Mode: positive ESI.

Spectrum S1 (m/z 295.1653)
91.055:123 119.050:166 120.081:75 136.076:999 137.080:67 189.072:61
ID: Level 3: C15H22N2O4 | [M+H]+ | H-Tyr-Leu-OH or isomer | O=C(O)C(CC(C)C)NC(=O)C(N)Cc1ccc(O)cc1 Ambiguous: H-Tyr-Ile-OH (CCC(C)C(NC(=O)C(N)Cc1ccc(O)cc1)C(=O)O) fits too. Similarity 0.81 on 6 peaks. Retention time: 1.5 min.
Annotated peaks: 136.076 = C8H10NO+ (C7H13NO3 lost) | 119.050 = C8H7O+ (C7H16N2O3 lost)

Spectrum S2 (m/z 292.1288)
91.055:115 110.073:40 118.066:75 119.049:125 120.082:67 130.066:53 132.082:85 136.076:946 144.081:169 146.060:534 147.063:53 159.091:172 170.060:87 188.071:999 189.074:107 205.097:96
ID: Ion formula C14H18N3O4+; adduct and structure open. Likely class: Carboxylic acids and derivatives. (p = 0.99). Retention time: 1.5 min.
Annotated peaks: 205.097 = C11H13N2O2+ (C3H5NO2 lost) | 188.071 = C11H10NO2+ (C3H8N2O2 lost) | 170.060 = C11H8NO+ (C3H10N2O3 lost) | 146.060 = C9H8NO+ (C5H10N2O3 lost) | 144.081 = C10H10N+ (C4H8N2O4 lost) | 136.076 = C8H10NO+ (C6H8N2O3 lost) | 130.066 = C9H8N+ (C5H10N2O4 lost) | 119.049 = C8H7O+ (C6H11N3O3 lost) | 118.066 = C8H8N+ (C6H10N2O4 lost) | 91.055 = C7H7+
Chance of each structure for C14H17N3O4 [M+H]+: NC(CO)C(=O)NC(Cc1c[nH]c2ccccc12)C(=O)O: 0.30 | Trp-Ser, NC(Cc1c[nH]c2ccccc12)C(=O)NC(CO)C(=O)O: 0.03 | none of these: 0.67

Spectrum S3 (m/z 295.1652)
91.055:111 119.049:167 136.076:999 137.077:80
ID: Ion formula C15H23N2O4+; adduct and structure open. Likely class: Carboxylic acids and derivatives. (p = 1.00). Retention time: 2.1 min.
Annotated peaks: 136.076 = C8H10NO+ (C7H13NO3 lost) | 119.049 = C8H7O+ (C7H16N2O3 lost) | 91.055 = C7H7+

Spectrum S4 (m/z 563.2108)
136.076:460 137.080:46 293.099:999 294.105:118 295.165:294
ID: Unassigned. Retention time: 2.1 min.

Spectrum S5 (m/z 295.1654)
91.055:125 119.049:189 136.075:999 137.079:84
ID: C15H22N2O4, seen as [M+H]+. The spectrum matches H-Tyr-Leu-OH, CC(C)CC(NC(=O)C(N)Cc1ccc(O)cc1)C(=O)O (MSI level 2). Could also be H-Tyr-Ile-OH (CCC(C)C(NC(=O)C(N)Cc1ccc(O)cc1)C(=O)O). (Organic acids and derivatives > Carboxylic acids and derivatives) May be an in-source fragment of S4. Retention time: 2.2 min.
Annotated peaks: 136.075 = C8H10NO+ (C7H13NO3 lost) | 119.049 = C8H7O+ (C7H16N2O3 lost) | 91.055 = C7H7+

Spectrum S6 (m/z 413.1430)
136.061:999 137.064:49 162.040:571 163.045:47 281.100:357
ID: [M+H]+ of N6-Threonylcarbamoyladenosine (C15H20N6O8); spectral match. CC(O)C(NC(=O)Nc1ncnc2c1ncn2C1OC(CO)C(O)C1O)C(=O)O. Compound class: Nucleosides, nucleotides, and analogues / Purine nucleosides. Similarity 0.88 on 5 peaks. Retention time: 2.4 min.
Annotated peaks: 281.100 = C10H13N6O4+ (C5H8O4 lost) | 162.040 = C5H8NO5+

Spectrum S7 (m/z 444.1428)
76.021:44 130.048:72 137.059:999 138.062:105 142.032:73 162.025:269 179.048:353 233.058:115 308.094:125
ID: [M+H]+ of C18H25N3O8S; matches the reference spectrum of COc1cc(CNC(CCC(=O)NC(CS)C(=O)NCC(=O)O)C(=O)O)ccc1O. Regioisomers cannot be ruled out by MS2. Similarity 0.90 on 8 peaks. Retention time: 2.4 min.
Annotated peaks: 308.094 = C15H18NO4S+ (C3H8N2O4 lost) | 179.048 = C5H11N2O3S+ | 162.025 = C8H6N2S+• | 142.032 = C6H8NOS+ | 137.059 = C8H9O2+ | 76.021 = C2H6NS+

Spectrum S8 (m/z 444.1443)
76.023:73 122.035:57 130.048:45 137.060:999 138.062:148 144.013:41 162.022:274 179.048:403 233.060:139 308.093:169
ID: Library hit: COc1cc(CNC(CCC(=O)NC(CS)C(=O)NCC(=O)O)C(=O)O)ccc1O; C18H25N3O8S; [M+H]+. Retention time: 2.4 min.
Annotated peaks: 179.048 = C5H11N2O3S+ | 162.022 = C5H8NO3S+ | 144.013 = CH6NO7+ | 137.060 = C8H9O2+ | 122.035 = C5H4N3O+

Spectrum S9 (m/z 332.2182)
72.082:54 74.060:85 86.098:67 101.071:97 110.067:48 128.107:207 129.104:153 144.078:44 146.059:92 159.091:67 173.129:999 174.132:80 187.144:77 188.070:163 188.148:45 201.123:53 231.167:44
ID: C15H30N3O5+; most likely C15H29N3O5 as [M+H]+. No structure assigned. (p = 0.97). Retention time: 2.6 min.
Annotated peaks: 201.123 = C9H17N2O3+ (C6H13NO2 lost) | 187.144 = C9H19N2O2+ (C6H11NO3 lost) | 173.129 = C8H17N2O2+ (C7H13NO3 lost) | 159.091 = C10H11N2+ (C5H19NO5 lost) | 146.059 = C9H8NO+ (C6H22N2O4 lost) | 128.107 = C7H14NO+ | 101.071 = C4H9N2O+ | 74.060 = C3H8NO+
Chance of each structure for C15H29N3O5 [M+H]+: Thr-Val-Leu, CC(C)CC(NC(=O)C(NC(=O)C(N)C(C)O)C(C)C)C(=O)O: 0.13 | Thr-Val-Ile, CCC(C)C(NC(=O)C(NC(=O)C(N)C(C)O)C(C)C)C(=O)O: 0.07 | none of these: 0.80

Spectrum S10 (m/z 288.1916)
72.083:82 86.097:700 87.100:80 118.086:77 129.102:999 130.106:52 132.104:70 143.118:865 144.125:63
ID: C13H26N3O4+; most likely C13H25N3O4 as [M+H]+. No structure assigned. (p = 0.96). Retention time: 2.7 min.
Annotated peaks: 143.118 = C7H15N2O+ (C6H11NO3 lost) | 129.102 = C6H13N2O+ (C7H13NO3 lost) | 118.086 = C5H12NO2+ (C8H14N2O2 lost) | 86.097 = C5H12N+
Chance of each structure for C13H25N3O4 [M+H]+: Gly-Ile-Val, CCC(C)C(NC(=O)CN)C(=O)NC(C(=O)O)C(C)C: 0.07 | Gly-Val-Ile, CCC(C)C(NC(=O)C(NC(=O)CN)C(C)C)C(=O)O: 0.06 | none of these: 0.87

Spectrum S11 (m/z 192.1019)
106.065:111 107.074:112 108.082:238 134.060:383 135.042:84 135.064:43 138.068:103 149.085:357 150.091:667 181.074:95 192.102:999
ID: Ion formula C11H14NO2+; adduct and structure open. Likely class: Pyridines and derivatives. (p = 1.00). Retention time: 2.7 min.
Annotated peaks: 192.102 = C11H14NO2+ precursor | 150.091 = C9H12NO+ (C2H2O lost) | 138.068 = C8H10O2+• | 134.060 = C8H8NO+ (C3H6O lost) | 108.082 = C7H10N+ (C4H4O2 lost) | 106.065 = C7H8N+ (C4H6O2 lost)

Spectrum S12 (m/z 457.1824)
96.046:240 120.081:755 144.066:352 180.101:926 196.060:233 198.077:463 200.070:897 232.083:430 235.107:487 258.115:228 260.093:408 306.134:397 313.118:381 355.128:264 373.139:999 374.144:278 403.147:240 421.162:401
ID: C20H29N2O10+; most likely C20H28N2O10 as [M+H]+. No structure assigned. Likely class: Carboxylic acids and derivatives. (p = 0.97). Retention time: 3.1 min.
Annotated peaks: 421.162 = C20H25N2O8+ (2 H2O lost) | 403.147 = C17H25NO10+• | 373.139 = C19H21N2O6+ (CH8O4 lost) | 355.128 = C19H19N2O5+ (CH10O5 lost) | 313.118 = C17H17N2O4+ (C3H12O6 lost) | 306.134 = C16H20NO5+ (C4H9NO5 lost) | 260.093 = C14H14NO4+ (C6H15NO6 lost) | 258.115 = C18H14N2+• | 235.107 = C12H15N2O3+ | 200.070 = C12H10NO2+ | 196.060 = C9H10NO4+ | 180.101 = C10H14NO2+ | 144.066 = C6H10NO3+ | 120.081 = C8H10N+
Chance of each structure for C20H28N2O10 [M+H]+: COC(=O)C(Cc1ccccc1)NC(=O)C(CC(=O)O)NCC(=O)C(O)C(O)C(O)CO (in silico): 0.17 | COC(=O)C(Cc1ccccc1)NC(=O)C(N)CC(=O)OC(C=O)C(O)C(O)C(O)CO: 0.05 | COC(=O)C(Cc1ccccc1)NC(=O)C(N)CC(=O)OCC(=O)C(O)C(O)C(O)CO: 0.03 | none of these: 0.75

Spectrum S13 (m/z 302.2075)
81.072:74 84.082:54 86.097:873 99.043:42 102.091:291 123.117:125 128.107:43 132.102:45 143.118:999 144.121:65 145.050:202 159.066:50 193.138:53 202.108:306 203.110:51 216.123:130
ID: C14H28N3O4+; most likely C14H27N3O4 as [M+H]+. No structure assigned. (p = 0.97). Retention time: 3.6 min.
Annotated peaks: 216.123 = C10H18NO4+ (C4H10N2 lost) | 202.108 = C9H16NO4+ (C5H12N2 lost) | 145.050 = C6H9O4+ (C8H19N3 lost) | 143.118 = C7H15N2O+ (C7H13NO3 lost) | 132.102 = C6H14NO2+ (C8H14N2O2 lost) | 128.107 = C7H14NO+ (C7H14N2O3 lost) | 123.117 = C9H15+ (C5H13N3O4 lost) | 102.091 = C5H12NO+ | 99.043 = C5H7O2+ | 86.097 = C5H12N+ | 84.082 = C5H10N+

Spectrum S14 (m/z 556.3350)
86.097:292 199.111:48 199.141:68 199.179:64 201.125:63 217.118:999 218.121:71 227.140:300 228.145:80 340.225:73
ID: No confident match or formula. Retention time: 4.2 min.

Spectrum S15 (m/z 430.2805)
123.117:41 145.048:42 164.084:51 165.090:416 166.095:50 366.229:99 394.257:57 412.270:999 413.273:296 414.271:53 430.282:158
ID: Not annotated. Retention time: 4.5 min.

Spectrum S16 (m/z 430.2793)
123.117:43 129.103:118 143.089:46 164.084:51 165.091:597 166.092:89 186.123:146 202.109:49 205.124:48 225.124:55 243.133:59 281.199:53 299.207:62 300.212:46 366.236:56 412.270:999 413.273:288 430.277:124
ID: No annotation. Retention time: 4.5 min.

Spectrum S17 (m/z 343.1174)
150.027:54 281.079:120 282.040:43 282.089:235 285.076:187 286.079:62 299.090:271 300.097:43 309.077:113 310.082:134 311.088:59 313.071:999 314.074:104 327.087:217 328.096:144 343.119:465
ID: Tentative: Scutellarein tetramethyl ether (C19H18O6, [M+H]+), COc1ccc(-c2cc(=O)c3c(OC)c(OC)c(OC)cc3o2)cc1, or a close isomer. Alternative with the same formula: zapotin (COc1cccc(OC)c1-c1cc(=O)c2c(OC)c(OC)ccc2o1). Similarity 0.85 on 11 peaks. Retention time: 5.8 min.
Annotated peaks: 343.119 = C19H19O6+ precursor | 328.096 = C18H16O6+• | 327.087 = C18H15O6+ (CH4 lost) | 313.071 = C17H13O6+ (C2H6 lost) | 309.077 = C18H13O5+ (CH6O lost) | 299.090 = C17H15O5+ (C2H4O lost) | 285.076 = C16H13O5+ (C3H6O lost) | 282.089 = C17H14O4+•

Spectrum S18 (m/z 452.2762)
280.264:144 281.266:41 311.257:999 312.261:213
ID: lysophosphatidylethanolamine; LPE 16:1; C21H42NO7P; [M+H]+. The chain is known only by its carbons and double bonds. Retention time: 6.6 min.
Annotated peaks: 311.257 = C19H35O3+ (C2H8NO4P lost) | 280.264 = C18H34NO+ (C3H9O6P lost)

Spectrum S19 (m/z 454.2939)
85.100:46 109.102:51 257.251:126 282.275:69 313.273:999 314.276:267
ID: Lipid: LPE 16:0 (C21H44NO7P, [M+H]+). Retention time: 6.9 min.
Annotated peaks: 313.273 = C19H37O3+ (C2H8NO4P lost) | 109.102 = C8H13+

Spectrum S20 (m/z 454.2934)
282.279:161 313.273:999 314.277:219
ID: Level 3: LPE 16:0 | C21H44NO7P | [M+H]+. Branching and the place of the chain on the backbone are not determined. Retention time: 7.0 min.
Annotated peaks: 313.273 = C19H37O3+ (C2H8NO4P lost) | 282.279 = C18H36NO+ (C3H9O6P lost)

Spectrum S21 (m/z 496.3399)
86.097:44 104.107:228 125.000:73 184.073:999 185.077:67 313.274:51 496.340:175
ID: Fragments are those of a lysophosphatidylcholine. Mass fits LPC 16:0, C24H50NO7P, as [M+H]+. Branching and the place of the chain on the backbone are not determined. Retention time: 7.0 min.
Annotated peaks: 496.340 = C24H51NO7P+ precursor | 313.274 = C19H37O3+ (C5H14NO4P lost) | 184.073 = C5H15NO4P+ | 125.000 = C2H6O4P+ | 104.107 = C5H14NO+ | 86.097 = C5H12N+

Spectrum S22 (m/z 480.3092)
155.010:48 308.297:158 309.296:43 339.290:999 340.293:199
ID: Lipid: LPE 18:1 (C23H46NO7P, [M+H]+). The chain is known only by its carbons and double bonds. Retention time: 7.1 min.
Annotated peaks: 339.290 = C21H39O3+ (C2H8NO4P lost) | 155.010 = C3H8O5P+

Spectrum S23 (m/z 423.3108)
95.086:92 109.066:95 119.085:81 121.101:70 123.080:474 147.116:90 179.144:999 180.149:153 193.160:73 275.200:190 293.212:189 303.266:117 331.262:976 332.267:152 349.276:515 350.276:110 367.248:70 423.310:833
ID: C25H43O5+; most likely C25H42O5 as [M+H]+. No structure assigned. (p = 0.92). Retention time: 7.3 min.
Annotated peaks: 423.310 = C25H43O5+ precursor | 367.248 = C21H35O5+ (C4H8 lost) | 331.262 = C22H35O2+ (C3H8O3 lost) | 293.212 = C18H29O3+ (C7H14O2 lost) | 275.200 = C18H27O2+ (C7H16O3 lost) | 179.144 = C12H19O+ | 123.080 = C8H11O+ | 121.101 = C9H13+ | 95.086 = C7H11+

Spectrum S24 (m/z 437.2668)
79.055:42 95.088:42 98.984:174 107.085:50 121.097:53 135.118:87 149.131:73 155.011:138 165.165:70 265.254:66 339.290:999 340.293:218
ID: C21H42O7P+; most likely C21H41O7P as [M+H]+. No structure assigned. Likely class: Glycerophospholipids. (p = 0.97). Retention time: 7.5 min.
Annotated peaks: 339.290 = C21H39O3+ (H3PO4 lost) | 265.254 = C18H33O+ (C3H9O6P lost) | 165.165 = C12H21+ | 155.011 = C3H8O5P+ | 107.085 = C8H11+ | 98.984 = H4O4P+ | 79.055 = C6H7+

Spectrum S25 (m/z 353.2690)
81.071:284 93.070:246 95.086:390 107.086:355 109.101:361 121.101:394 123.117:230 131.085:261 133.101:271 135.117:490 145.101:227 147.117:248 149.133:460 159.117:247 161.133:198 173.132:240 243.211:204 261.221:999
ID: C21H37O4+; most likely C21H36O4 as [M+H]+. No structure assigned. (p = 0.98). Retention time: 7.6 min.
Annotated peaks: 261.221 = C18H29O+ (C3H8O3 lost) | 243.211 = C18H27+ (C3H10O4 lost) | 173.132 = C13H17+ (C8H20O4 lost) | 161.133 = C12H17+ (C9H20O4 lost) | 159.117 = C12H15+ (C9H22O4 lost) | 149.133 = C11H17+ | 147.117 = C11H15+ | 145.101 = C11H13+ | 135.117 = C10H15+ | 133.101 = C10H13+ | 131.085 = C10H11+ | 123.117 = C9H15+ | 121.101 = C9H13+ | 109.101 = C8H13+ | 107.086 = C8H11+ | 95.086 = C7H11+ | 93.070 = C7H9+

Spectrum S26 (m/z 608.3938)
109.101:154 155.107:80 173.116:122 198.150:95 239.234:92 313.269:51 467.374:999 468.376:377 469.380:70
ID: Ion formula C30H59NO9P+; adduct and structure open. Likely class: Glycerophospholipids. (p = 1.00). Retention time: 8.0 min.
Annotated peaks: 467.374 = C28H51O5+ (C2H8NO4P lost) | 155.107 = C9H15O2+ | 109.101 = C8H13+

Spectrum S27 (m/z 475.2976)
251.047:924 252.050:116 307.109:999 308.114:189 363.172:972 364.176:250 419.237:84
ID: C28H44O4P+; most likely C28H43O4P as [M+H]+. No structure assigned. Likely class: Organic phosphoric acids and derivatives. (p = 0.90). Retention time: 8.2 min.
Annotated peaks: 363.172 = C20H28O4P+ (C8H16 lost) | 307.109 = C16H20O4P+ (C12H24 lost) | 251.047 = C12H12O4P+
Chance of each structure for C28H43O4P [M+H]+: bis(2,4-ditert-butylphenyl) hydrogen phosphate, CC(C)(C)c1ccc(OP(=O)(O)Oc2ccc(C(C)(C)C)cc2C(C)(C)C)c(C(C)(C)C)c1: 0.30 | bis(2,6-ditert-butylphenyl) hydrogen phosphate, CC(C)(C)c1cccc(C(C)(C)C)c1OP(=O)(O)Oc1c(C(C)(C)C)cccc1C(C)(C)C: 0.07 | CC(C)(C)CC(C)(C)c1ccc(OP(=O)(O)Oc2ccc(C(C)(C)CC(C)(C)C)cc2)cc1: 0.04 | bis(3,5-ditert-butylphenyl) hydrogen phosphate, CC(C)(C)c1cc(OP(=O)(O)Oc2cc(C(C)(C)C)cc(C(C)(C)C)c2)cc(C(C)(C)C)c1: 0.03 | none of these: 0.56

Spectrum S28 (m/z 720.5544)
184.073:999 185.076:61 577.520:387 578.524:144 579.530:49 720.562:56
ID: [M+H]+ of PC 31:0, C39H78NO8P (rule-based lipid annotation). Retention time: 8.3 min.
Annotated peaks: 720.562 = C39H79NO8P+ precursor | 577.520 = C37H69O4+ (C2H10NO4P lost) | 184.073 = C5H15NO4P+

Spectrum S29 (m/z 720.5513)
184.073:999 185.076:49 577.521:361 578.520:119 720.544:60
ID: Fragments are those of a phosphatidylcholine. Mass fits PC 31:0, C39H78NO8P, as [M+H]+. Retention time: 8.3 min.
Annotated peaks: 577.521 = C37H69O4+ (C2H10NO4P lost) | 184.073 = C5H15NO4P+

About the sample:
Source given for the study: food metagenome
MS platform: maXis
Material: food and beverage
Method: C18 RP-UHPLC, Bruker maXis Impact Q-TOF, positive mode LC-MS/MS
Extract: ethanol
Dataset: Global Foodomics dataset 3500
